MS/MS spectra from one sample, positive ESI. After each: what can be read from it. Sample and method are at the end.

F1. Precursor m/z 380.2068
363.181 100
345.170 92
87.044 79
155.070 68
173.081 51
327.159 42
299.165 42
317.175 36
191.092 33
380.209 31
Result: Composition C20H30NO6+; not identified further. Retention time: 6.2 min.
Peak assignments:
m/z 380.209 precursor
m/z 363.181 C20H27O6+ (loss of NH3)
m/z 345.170 C20H25O5+ (loss of H2O + NH3)
m/z 327.159 C20H23O4+ (loss of 2 H2O + NH3)
m/z 317.175 C19H25O4+ (loss of CH5NO2)
m/z 299.165 C19H23O3+ (loss of CH7NO3)
m/z 191.092 C8H15O5+ (loss of C12H15NO)
m/z 173.081 C8H13O4+
m/z 155.070 C8H11O3+
m/z 87.044 C4H7O2+

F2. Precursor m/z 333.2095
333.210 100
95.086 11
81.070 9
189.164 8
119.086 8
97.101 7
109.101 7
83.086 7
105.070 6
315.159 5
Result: Best formula C17H32O4S as [M+H]+; not identified further. Retention time: 6.3 min.
Peak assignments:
m/z 333.210 precursor
m/z 189.164 C14H21+ (loss of C3H12O4S)
m/z 119.086 C9H11+
m/z 109.101 C8H13+
m/z 105.070 C8H9+
m/z 97.101 C7H13+
m/z 95.086 C7H11+
m/z 83.086 C6H11+
m/z 81.070 C6H9+

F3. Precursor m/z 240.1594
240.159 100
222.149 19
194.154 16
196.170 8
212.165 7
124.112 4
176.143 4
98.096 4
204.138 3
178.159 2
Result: Composition C13H22NO3+; not identified further. Retention time: 6.3 min.
Peak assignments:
m/z 240.159 precursor
m/z 222.149 C13H20NO2+ (loss of H2O)
m/z 212.165 C12H22NO2+ (loss of CO)
m/z 204.138 C13H18NO+ (loss of 2 H2O)
m/z 196.170 C12H22NO+ (loss of CO2)
m/z 194.154 C12H20NO+ (loss of CH2O2)
m/z 178.159 C12H20N+ (loss of CH2O3)
m/z 176.143 C12H18N+ (loss of CH2O2 + H2O)
m/z 124.112 C8H14N+ (loss of C5H8O3)
m/z 98.096 C6H12N+ (loss of C7H10O3)

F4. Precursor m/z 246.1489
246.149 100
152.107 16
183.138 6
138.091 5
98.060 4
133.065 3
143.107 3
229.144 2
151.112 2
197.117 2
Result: Composition C15H20NO2+; not identified further. Retention time: 6.3 min.
Peak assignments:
m/z 246.149 precursor
m/z 152.107 C9H14NO+ (loss of C6H6O)
m/z 151.112 C10H15O+ (loss of C5H5NO)
m/z 143.107 C8H15O2+ (loss of C7H5N)
m/z 138.091 C8H12NO+ (loss of C7H8O)
m/z 133.065 C9H9O+ (loss of C6H11NO)
m/z 98.060 C5H8NO+ (loss of C10H12O)

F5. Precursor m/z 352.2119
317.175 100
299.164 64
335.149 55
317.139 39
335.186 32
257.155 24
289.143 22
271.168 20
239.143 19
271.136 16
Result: Likely formula C19H26O5 ([M+NH4]+, ion C19H30NO5+). Retention time: 6.3 min.
Peak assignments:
m/z 335.186 C19H27O5+ (loss of NH3)
m/z 317.175 C19H25O4+ (loss of H2O + NH3)
m/z 299.164 C19H23O3+ (loss of 2 H2O + NH3)
m/z 289.143 C17H21O4+ (loss of C2H9NO)
m/z 257.155 C17H21O2+ (loss of C2H9NO3)
m/z 239.143 C17H19O+ (loss of C2H11NO4)

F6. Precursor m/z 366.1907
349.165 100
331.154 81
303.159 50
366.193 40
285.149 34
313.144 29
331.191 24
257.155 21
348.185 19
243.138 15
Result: Likely formula C19H24O6 ([M+NH4]+, ion C19H28NO6+). Retention time: 6.3 min.
Peak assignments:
m/z 366.193 precursor
m/z 349.165 C19H25O6+ (loss of NH3)
m/z 331.154 C19H23O5+ (loss of H2O + NH3)
m/z 313.144 C19H21O4+ (loss of 2 H2O + NH3)
m/z 303.159 C18H23O4+ (loss of CH5NO2)
m/z 285.149 C18H21O3+ (loss of CH7NO3)
m/z 257.155 C17H21O2+ (loss of C2H7NO4)
m/z 243.138 C16H19O2+ (loss of C3H9NO4)

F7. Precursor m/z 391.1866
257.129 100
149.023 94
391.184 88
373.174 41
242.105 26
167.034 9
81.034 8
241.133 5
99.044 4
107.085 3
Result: Unknown. Retention time: 6.3 min.

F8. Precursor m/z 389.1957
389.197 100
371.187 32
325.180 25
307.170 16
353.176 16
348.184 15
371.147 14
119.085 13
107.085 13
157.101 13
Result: Composition C22H29O6+; not identified further. Retention time: 6.3 min.
Peak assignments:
m/z 389.197 precursor
m/z 371.187 C22H27O5+ (loss of H2O)
m/z 353.176 C22H25O4+ (loss of 2 H2O)
m/z 325.180 C21H25O3+ (loss of CH2O2 + H2O)
m/z 307.170 C21H23O2+ (loss of CH6O4)
m/z 157.101 C12H13+
m/z 119.085 C9H11+
m/z 107.085 C8H11+

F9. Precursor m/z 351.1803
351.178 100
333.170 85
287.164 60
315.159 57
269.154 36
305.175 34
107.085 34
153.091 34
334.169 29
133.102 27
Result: Unknown. Retention time: 6.3 min.

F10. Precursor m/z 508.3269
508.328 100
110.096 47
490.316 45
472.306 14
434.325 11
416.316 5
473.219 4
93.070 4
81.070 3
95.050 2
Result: Composition C28H46NO7+; not identified further. Retention time: 6.4 min.
Peak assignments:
m/z 508.328 precursor
m/z 490.316 C28H44NO6+ (loss of H2O)
m/z 472.306 C28H42NO5+ (loss of 2 H2O)
m/z 434.325 C26H44NO4+ (loss of C2H2O3)
m/z 416.316 C26H42NO3+ (loss of C2H4O4)
m/z 110.096 C7H12N+
m/z 95.050 C6H7O+
m/z 93.070 C7H9+
m/z 81.070 C6H9+

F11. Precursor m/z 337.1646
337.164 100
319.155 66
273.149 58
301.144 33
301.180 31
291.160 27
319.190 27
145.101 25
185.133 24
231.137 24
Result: Likely formula C18H24O6 ([M+H]+, ion C18H25O6+). Retention time: 6.4 min.
Peak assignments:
m/z 337.164 precursor
m/z 319.155 C18H23O5+ (loss of H2O)
m/z 301.144 C18H21O4+ (loss of 2 H2O)
m/z 273.149 C17H21O3+ (loss of CH2O2 + H2O)
m/z 231.137 C15H19O2+ (loss of C3H6O4)
m/z 185.133 C14H17+ (loss of C4H8O6)
m/z 145.101 C11H13+ (loss of C7H12O6)

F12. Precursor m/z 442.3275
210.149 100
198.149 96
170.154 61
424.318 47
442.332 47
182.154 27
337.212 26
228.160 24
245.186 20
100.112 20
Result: Likely formula C23H43N3O5 ([M+H]+, ion C23H44N3O5+). Retention time: 6.4 min.
Peak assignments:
m/z 442.332 precursor
m/z 424.318 C23H42N3O4+ (loss of H2O)
m/z 245.186 C12H25N2O3+ (loss of C11H19NO2)
m/z 228.160 C12H22NO3+
m/z 210.149 C12H20NO2+
m/z 198.149 C11H20NO2+
m/z 182.154 C11H20NO+
m/z 170.154 C10H20NO+
m/z 100.112 C6H14N+

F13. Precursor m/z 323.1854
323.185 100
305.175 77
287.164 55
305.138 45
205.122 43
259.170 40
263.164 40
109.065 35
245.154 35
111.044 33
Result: Composition C18H27O5+; not identified further. Retention time: 6.4 min.
Peak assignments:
m/z 323.185 precursor
m/z 305.175 C18H25O4+ (loss of H2O)
m/z 287.164 C18H23O3+ (loss of 2 H2O)
m/z 263.164 C16H23O3+ (loss of C2H4O2)
m/z 259.170 C17H23O2+ (loss of CH2O2 + H2O)
m/z 245.154 C16H21O2+ (loss of C2H6O3)
m/z 205.122 C13H17O2+ (loss of C5H10O3)
m/z 111.044 C6H7O2+
m/z 109.065 C7H9O+

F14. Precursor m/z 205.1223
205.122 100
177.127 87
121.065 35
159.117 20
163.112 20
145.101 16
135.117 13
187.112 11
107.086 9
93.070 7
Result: Composition C13H17O2+; not identified further. Possibly an in-source product of F13. Retention time: 6.5 min.
Peak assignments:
m/z 205.122 precursor
m/z 187.112 C13H15O+ (loss of H2O)
m/z 177.127 C12H17O+ (loss of CO)
m/z 163.112 C11H15O+ (loss of C2H2O)
m/z 159.117 C12H15+ (loss of CH2O2)
m/z 145.101 C11H13+ (loss of C2H4O2)
m/z 135.117 C10H15+ (loss of C3H2O2)
m/z 121.065 C8H9O+ (loss of C5H8O)
m/z 107.086 C8H11+ (loss of C5H6O2)
m/z 93.070 C7H9+ (loss of C6H8O2)

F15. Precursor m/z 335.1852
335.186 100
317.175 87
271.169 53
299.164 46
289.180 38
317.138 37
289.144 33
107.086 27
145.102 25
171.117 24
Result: Composition C19H27O5+; not identified further. Retention time: 6.5 min.
Peak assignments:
m/z 335.186 precursor
m/z 317.175 C19H25O4+ (loss of H2O)
m/z 299.164 C19H23O3+ (loss of 2 H2O)
m/z 289.180 C18H25O3+ (loss of CH2O2)
m/z 289.144 C17H21O4+ (loss of C2H6O)
m/z 271.169 C18H23O2+ (loss of CH2O2 + H2O)
m/z 171.117 C13H15+ (loss of C6H12O5)
m/z 145.102 C11H13+ (loss of C8H14O5)
m/z 107.086 C8H11+

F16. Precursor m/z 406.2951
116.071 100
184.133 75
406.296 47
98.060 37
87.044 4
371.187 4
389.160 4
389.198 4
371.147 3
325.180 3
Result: Composition C24H40NO4+; not identified further. Retention time: 6.5 min.
Peak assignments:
m/z 406.296 precursor
m/z 184.133 C10H18NO2+
m/z 116.071 C5H10NO2+
m/z 98.060 C5H8NO+
m/z 87.044 C4H7O2+

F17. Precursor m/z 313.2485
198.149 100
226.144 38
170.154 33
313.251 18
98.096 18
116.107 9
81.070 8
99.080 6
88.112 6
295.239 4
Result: Likely formula C17H32N2O3 ([M+H]+, ion C17H33N2O3+). Retention time: 6.5 min.
Ranked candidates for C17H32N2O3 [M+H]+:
CCCCCNC(=O)CCCCC(=O)NCCCCCC=O (in silico): 11%
other: 89%
Peak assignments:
m/z 313.251 precursor
m/z 226.144 C12H20NO3+ (loss of C5H13N)
m/z 198.149 C11H20NO2+ (loss of C6H13NO)
m/z 170.154 C10H20NO+ (loss of C7H13NO2)
m/z 116.107 C6H14NO+ (loss of C11H19NO2)
m/z 99.080 C6H11O+
m/z 98.096 C6H12N+
m/z 88.112 C5H14N+
m/z 81.070 C6H9+

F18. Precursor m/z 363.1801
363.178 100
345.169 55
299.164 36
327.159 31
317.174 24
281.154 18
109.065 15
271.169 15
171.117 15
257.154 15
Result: Not annotated. Retention time: 6.5 min.

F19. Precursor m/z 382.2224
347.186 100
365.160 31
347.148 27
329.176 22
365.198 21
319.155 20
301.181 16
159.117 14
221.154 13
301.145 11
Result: Likely formula C20H28O6 ([M+NH4]+, ion C20H32NO6+). Retention time: 6.5 min.
Peak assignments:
m/z 347.186 C20H27O5+ (loss of H2O + NH3)
m/z 329.176 C20H25O4+ (loss of 2 H2O + NH3)
m/z 319.155 C18H23O5+ (loss of C2H9NO)
m/z 301.181 C19H25O3+ (loss of CH7NO3)
m/z 221.154 C14H21O2+ (loss of C6H11NO4)
m/z 159.117 C12H15+

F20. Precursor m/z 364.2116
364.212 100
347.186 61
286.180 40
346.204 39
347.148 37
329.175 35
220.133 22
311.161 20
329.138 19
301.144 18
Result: Composition C20H30NO5+; not identified further. Retention time: 6.5 min.
Peak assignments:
m/z 364.212 precursor
m/z 347.186 C20H27O5+ (loss of NH3)
m/z 329.175 C20H25O4+ (loss of H2O + NH3)
m/z 301.144 C18H21O4+ (loss of C2H9NO)
m/z 286.180 C18H24NO2+ (loss of C2H6O3)
m/z 220.133 C13H18NO2+ (loss of C7H12O3)

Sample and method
Source given for the study: environmental samples
Instrument: Q Exactive
Study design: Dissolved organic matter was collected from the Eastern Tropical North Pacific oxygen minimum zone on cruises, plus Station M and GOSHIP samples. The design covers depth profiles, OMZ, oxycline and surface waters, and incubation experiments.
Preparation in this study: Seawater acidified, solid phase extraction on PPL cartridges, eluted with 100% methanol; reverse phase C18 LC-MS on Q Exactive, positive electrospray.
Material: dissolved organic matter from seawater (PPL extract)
Extract: solid phase extraction (PPL), methanol
Method: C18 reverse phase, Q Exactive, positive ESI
Dataset: Lab ETNP 2017 and 2018
Keywords: DOM, marine metabolomes
